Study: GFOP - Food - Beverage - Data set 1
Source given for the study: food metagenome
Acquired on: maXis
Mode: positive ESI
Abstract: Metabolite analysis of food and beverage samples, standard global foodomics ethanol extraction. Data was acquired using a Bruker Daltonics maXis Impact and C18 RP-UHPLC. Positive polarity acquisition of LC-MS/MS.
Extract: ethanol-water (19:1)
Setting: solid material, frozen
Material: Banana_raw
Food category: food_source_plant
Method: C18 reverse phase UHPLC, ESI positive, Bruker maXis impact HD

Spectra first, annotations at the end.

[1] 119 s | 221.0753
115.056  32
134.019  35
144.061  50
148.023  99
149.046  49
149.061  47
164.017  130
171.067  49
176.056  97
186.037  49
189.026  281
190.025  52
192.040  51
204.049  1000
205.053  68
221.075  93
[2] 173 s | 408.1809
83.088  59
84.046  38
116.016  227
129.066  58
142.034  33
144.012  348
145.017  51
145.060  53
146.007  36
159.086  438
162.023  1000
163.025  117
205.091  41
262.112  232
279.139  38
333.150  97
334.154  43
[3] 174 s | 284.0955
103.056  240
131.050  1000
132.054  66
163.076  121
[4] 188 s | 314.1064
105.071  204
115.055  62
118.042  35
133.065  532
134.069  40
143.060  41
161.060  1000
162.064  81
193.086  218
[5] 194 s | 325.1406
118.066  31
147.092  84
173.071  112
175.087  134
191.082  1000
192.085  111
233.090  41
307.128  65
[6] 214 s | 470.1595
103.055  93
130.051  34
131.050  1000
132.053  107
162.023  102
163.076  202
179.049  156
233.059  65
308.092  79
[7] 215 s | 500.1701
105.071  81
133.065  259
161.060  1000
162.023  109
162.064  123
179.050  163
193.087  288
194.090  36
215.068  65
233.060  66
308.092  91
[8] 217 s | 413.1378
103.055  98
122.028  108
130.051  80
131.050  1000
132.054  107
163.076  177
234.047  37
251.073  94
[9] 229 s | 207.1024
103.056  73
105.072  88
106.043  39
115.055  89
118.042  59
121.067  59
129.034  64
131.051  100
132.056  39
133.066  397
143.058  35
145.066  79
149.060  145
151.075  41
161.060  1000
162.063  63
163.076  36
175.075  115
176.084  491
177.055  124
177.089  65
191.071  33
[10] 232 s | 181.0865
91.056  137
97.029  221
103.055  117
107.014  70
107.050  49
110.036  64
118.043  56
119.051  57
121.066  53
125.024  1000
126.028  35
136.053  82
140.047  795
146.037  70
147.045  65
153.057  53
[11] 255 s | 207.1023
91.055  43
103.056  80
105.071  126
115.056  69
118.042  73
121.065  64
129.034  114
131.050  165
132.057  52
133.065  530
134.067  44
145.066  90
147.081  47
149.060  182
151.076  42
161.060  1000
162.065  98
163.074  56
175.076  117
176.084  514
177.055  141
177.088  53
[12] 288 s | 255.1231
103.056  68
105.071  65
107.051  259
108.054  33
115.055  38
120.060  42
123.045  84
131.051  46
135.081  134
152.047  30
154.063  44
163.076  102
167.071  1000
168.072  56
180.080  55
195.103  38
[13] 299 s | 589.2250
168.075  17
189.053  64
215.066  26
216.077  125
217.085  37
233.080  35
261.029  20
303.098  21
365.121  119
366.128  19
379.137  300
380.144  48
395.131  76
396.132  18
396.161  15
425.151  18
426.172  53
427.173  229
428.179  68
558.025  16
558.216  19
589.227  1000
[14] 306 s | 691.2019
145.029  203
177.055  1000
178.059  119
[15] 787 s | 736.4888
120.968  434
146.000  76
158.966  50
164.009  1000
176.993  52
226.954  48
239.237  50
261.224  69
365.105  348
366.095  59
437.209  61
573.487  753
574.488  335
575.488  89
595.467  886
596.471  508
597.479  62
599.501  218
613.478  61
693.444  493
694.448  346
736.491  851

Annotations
1 (221.0753): C11H13N2OS+; most likely C11H12N2OS as [M+H]+. No structure assigned.
Fragment ions: 148.023 C8H6NS+ (C3H7NO lost) | 164.017 C8H6NOS+ (C3H7N lost) | 189.026 C10H7NOS+• | 204.049 C11H10NOS+ (NH3 lost) | 221.075 C11H13N2OS+ precursor
2 (408.1809): C16H30N3O7S+; most likely C16H29N3O7S as [M+H]+. No structure assigned. Likely class: Carboxylic acids and derivatives.
Fragment ions: 129.066 C5H9N2O2+ | 144.012 C5H6NO2S+ | 162.023 C5H8NO3S+ | 205.091 C9H17O3S+ | 262.112 C11H20NO4S+ (C5H10N2O3 lost) | 333.150 C14H25N2O5S+ (C2H5NO2 lost)
Structure candidates for C16H29N3O7S [M+H]+, most likely first: CCCC(CCO)SCC(NC(=O)CCC(N)C(=O)O)C(=O)NCC(=O)O: 0.30 | not listed: 0.70
3 (284.0955): Composition C13H18NO4S+; not identified further. Likely class: Carboxylic acids and derivatives.
Fragment ions: 103.056 C8H7+ (C5H11NO4S lost) | 131.050 C9H7O+ (C4H11NO3S lost) | 163.076 C10H11O2+ (C3H7NO2S lost)
4 (314.1064): Composition C14H20NO5S+; not identified further.
Fragment ions: 105.071 C8H9+ | 115.055 C9H7+ (C5H13NO5S lost) | 133.065 C9H9O+ (C5H11NO4S lost) | 161.060 C10H9O2+ (C4H11NO3S lost) | 193.086 C11H13O3+ (C3H7NO2S lost)
5 (325.1406): Composition C15H21N2O6+; not identified further. Likely class: Diazanaphthalenes.
Fragment ions: 147.092 C9H11N2+ (C6H10O6 lost) | 173.071 C10H9N2O+ (C5H12O5 lost) | 175.087 C10H11N2O+ (C5H10O5 lost) | 191.082 C10H11N2O2+ (C5H10O4 lost)
6 (470.1595): C20H28N3O8S+; most likely C20H27N3O8S as [M+H]+. No structure assigned. Likely class: Carboxylic acids and derivatives.
Fragment ions: 103.055 C8H7+ | 131.050 C9H7O+ | 162.023 C5H8NO3S+ | 163.076 C10H11O2+ | 233.059 C8H13N2O4S+ | 308.092 C10H18N3O6S+ (C10H10O2 lost)
Structure candidates for C20H27N3O8S [M+H]+, most likely first: COc1cc(C=CCSCC(NC(=O)CCC(N)C(=O)O)C(=O)NCC(=O)O)ccc1O: 0.23 | COc1cc(C=CCNC(CCC(=O)NC(CS)C(=O)NCC(=O)O)C(=O)O)ccc1O (in silico): 0.05 | not listed: 0.72
7 (500.1701): C21H30N3O9S+; most likely C21H29N3O9S as [M+H]+. No structure assigned. Likely class: Carboxylic acids and derivatives.
Fragment ions: 105.071 C8H9+ | 133.065 C9H9O+ | 161.060 C10H9O2+ | 162.023 C5H8NO3S+ | 193.087 C11H13O3+ | 215.068 C8H11N2O5+ | 233.060 C8H13N2O4S+
Structure candidates for C21H29N3O9S [M+H]+, most likely first: S-sinapylglutathione, COc1cc(C=CCSCC(NC(=O)CCC(N)C(=O)O)C(=O)NCC(=O)O)cc(OC)c1O: 0.43 | sinapyl-glutathione, COc1cc(C=CCNC(CCC(=O)NC(CS)C(=O)NCC(=O)O)C(=O)O)cc(OC)c1O: 0.06 | not listed: 0.51
8 (413.1378): C18H24N2O7S, [M+H]+, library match (level 2). SMILES COc1cc(C=CCNC(CCC(=O)NC(CS)C(=O)O)C(=O)O)ccc1O.
Fragment ions: 103.055 C8H7+ | 122.028 C3H8NO2S+ | 130.051 C5H8NO3+ | 131.050 C9H7O+ | 163.076 C10H11O2+ (*CC=Cc1ccc(O)c(OC)c1)
9 (207.1024): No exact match. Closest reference: 3,4,5-Trimethoxycinnamic acid, COc1cc(C=CC(=O)O)cc(OC)c1OC ([M+H-H2O]+ 221.0808), shifted by -13.9793 (+H2 -O). Ion formula C12H15O3+. Treat the relationship as a lead only.
Fragment ions: 103.056 C8H7+ (C4H8O3 lost) | 115.055 C9H7+ (C3H8O3 lost) | 129.034 C9H5O+ (C3H10O2 lost) | 131.051 C9H7O+ (C3H8O2 lost) | 133.066 C9H9O+ (C3H6O2 lost) | 145.066 C10H9O+ (C2H6O2 lost) | 149.060 C9H9O2+ (C3H6O lost) | 161.060 C10H9O2+ (C2H6O lost) | 163.076 C10H11O2+ (C2H4O lost) | 176.084 C11H12O2+• | 177.055 C10H9O3+ (C2H6 lost) | 191.071 C11H11O3+ (CH4 lost)
10 (181.0865): Level 3: related to the [M+H]+ ion of 4-Allyl-2,6-dimethoxyphenol, C=CCc1cc(OC)c(O)c(OC)c1, with -CH2 (-14.0157 Da). Formula C10H12O3, [M+H]+. The scaffold is a hypothesis.
Fragment ions: 91.056 C7H7+ (C3H6O3 lost) | 97.029 C5H5O2+ (C5H8O lost) | 103.055 C8H7+ (C2H6O3 lost) | 107.050 C7H7O+ (C3H6O2 lost) | 119.051 C8H7O+ (C2H6O2 lost) | 121.066 C8H9O+ (C2H4O2 lost) | 125.024 C6H5O3+ (C4H8 lost) | 140.047 C7H8O3+•
11 (207.1023): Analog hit: 3,4,5-Trimethoxycinnamic acid | COc1cc(C=CC(=O)O)cc(OC)c1OC | [M+H-H2O]+ | delta -13.9793 | +H2 -O. Ion formula C12H15O3+. The scaffold is a hypothesis.
Fragment ions: 91.055 C7H7+ (C5H8O3 lost) | 103.056 C8H7+ (C4H8O3 lost) | 105.071 C8H9+ (C4H6O3 lost) | 115.056 C9H7+ (C3H8O3 lost) | 121.065 C8H9O+ (C4H6O2 lost) | 129.034 C9H5O+ (C3H10O2 lost) | 131.050 C9H7O+ (C3H8O2 lost) | 133.065 C9H9O+ (C3H6O2 lost) | 145.066 C10H9O+ (C2H6O2 lost) | 147.081 C10H11O+ (C2H4O2 lost) | 149.060 C9H9O2+ (C3H6O lost) | 161.060 C10H9O2+ (C2H6O lost) | 175.076 C11H11O2+ (CH4O lost) | 176.084 C11H12O2+• | 177.055 C10H9O3+ (C2H6 lost)
12 (255.1231): C13H19O5+; most likely C13H18O5 as [M+H]+. No structure assigned.
Fragment ions: 103.056 C8H7+ (C5H12O5 lost) | 105.071 C8H9+ (C5H10O5 lost) | 123.045 C7H7O2+ (C6H12O3 lost) | 131.051 C9H7O+ (C4H12O4 lost) | 135.081 C9H11O+ (C4H8O4 lost) | 163.076 C10H11O2+ (C3H8O3 lost) | 167.071 C9H11O3+ (C4H8O2 lost)
Structure candidates for C13H18O5 [M+H]+, most likely first: COc1cc(CCCOC(C)=O)cc(OC)c1O (in silico): 0.19 | not listed: 0.81
13 (589.2250): C28H38NaO12+; most likely C28H38O12 as [M+Na]+. No structure assigned.
Fragment ions: 189.053 C9H10NaO3+ | 216.077 C11H13NaO3+• | 217.085 C11H14NaO3+ | 233.080 C11H14NaO4+ | 365.121 C16H22NaO8+ | 379.137 C17H24NaO8+ | 427.173 C22H28NaO7+ (C6H10O5 lost) | 589.227 C28H38NaO12+ precursor
14 (691.2019): Composition C36H35O14+; not identified further.
Fragment ions: 145.029 C9H5O2+ | 177.055 C10H9O3+
15 (736.4888): C39H72NNaO8P+; most likely C39H72NO8P as [M+Na]+. No structure assigned. Likely class: Glycerophospholipids.
Fragment ions: 146.000 C2H6NNaO3P+ | 164.009 C2H8NNaO4P+ | 176.993 C3H7NaO5P+ | 261.224 C18H29O+ | 437.209 C21H35NaO6P+ | 573.487 C35H66NaO4+ (C4H6NO4P lost) | 613.478 C37H67NaO3P+ (C2H5NO5 lost) | 694.448 C36H66NNaO8P+ (C3H6 lost) | 736.491 C39H72NNaO8P+ precursor
